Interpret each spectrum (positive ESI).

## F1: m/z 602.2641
[70.0654, 100] <C4H8N+>
[89.0597, 79]
[217.1335, 42] <C13H17N2O+>
[133.0862, 34]
[116.0708, 23] <C5H10NO2+>
[87.0441, 19] <C4H7O2+>
[245.1284, 12] <C14H17N2O2+>
[340.1326, 8] <C15H22N3O4S+>
[73.0286, 7] <C3H5O2+>
[167.0815, 6] <C8H11N2O2+>
Annotation?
C29H40N5O7S+; most likely C29H39N5O7S as [M+H]+. No structure assigned. Estimated probability 0.92. Eluted at 3.3 min.
Possible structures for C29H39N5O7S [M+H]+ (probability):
CSCCC(NC(=O)C1CCC(=O)N1)C(=O)N1CCCC1C(=O)NC(Cc1ccccc1)C(=O)N1CCCC1C(=O)O (in silico): 0.14
other: 0.86

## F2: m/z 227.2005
[95.0855, 100] <C7H11+ loss of C7H16O2>
[109.1013, 70] <C8H13+ loss of C6H14O2>
[121.1013, 49] <C9H13+ loss of C5H14O2>
[151.1481, 49] <C11H19+ loss of C3H8O2>
[83.0856, 44] <C6H11+ loss of C8H16O2>
[175.1484, 41] <C13H19+ loss of CH8O2>
[69.0702, 35] <C5H9+ loss of C9H18O2>
[191.1799, 31] <C14H23+ loss of 2 H2O>
[81.0699, 30] <C6H9+ loss of C8H18O2>
[123.1169, 27] <C9H15+ loss of C5H12O2>
What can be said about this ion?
C14H27O2+; most likely C14H26O2 as [M+H]+. No structure assigned. Estimated probability 0.92. Eluted at 4.8 min.

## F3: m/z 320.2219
[120.0809, 100] <C8H10N+ phenylalanine immonium>
[166.0863, 66] <C9H12NO2+ from *NC(Cc1ccccc1)C(=O)O>
[121.0843, 11]
[167.0899, 11]
[71.0858, 4] <C5H11+ from *CCCCC>
[80.9480, 4]
[95.0854, 3] <C7H11+>
[81.0699, 3] <C6H9+>
[57.0702, 3] <C4H9+ from *CCCC>
[85.1012, 3] <C6H13+>
Annotation?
C19H29NO3, seen as [M+H]+. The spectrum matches Phe-C10:0, C(CCCCC)CCCC(=O)NC(Cc1ccccc1)C(=O)O (MSI level 2). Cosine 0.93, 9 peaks. Eluted at 5.2 min.

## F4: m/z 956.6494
[309.2786, 100] <C20H37O2+>
[89.0597, 36] <C4H9O2+>
[133.0861, 21] <C6H13O3+>
[310.2820, 19]
[87.0441, 14] <C4H7O2+>
[99.0440, 13] <C5H7O2+>
[111.0441, 6] <C6H7O2+>
[95.0855, 6] <C7H11+>
[69.0337, 6] <C4H5O+>
[155.0703, 5] <C8H11O3+>
Which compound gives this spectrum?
Composition C46H95NNaO17+; not identified further. Another ion of the same compound would help confirm this. Estimated probability 0.95. Eluted at 6.7 min.

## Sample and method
Organism or sample type: Lactobacillus reuteri
Instrument: Q Exactive
Preparation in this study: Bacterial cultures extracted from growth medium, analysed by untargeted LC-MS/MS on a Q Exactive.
Strain: G000016825 | Limosilactobacillus reuteri CF48-3A
Material: bacterial culture
Treatment: bile acids added
Time: 72 h
Title: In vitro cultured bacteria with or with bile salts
Tags: Bile acids, Mono-culture
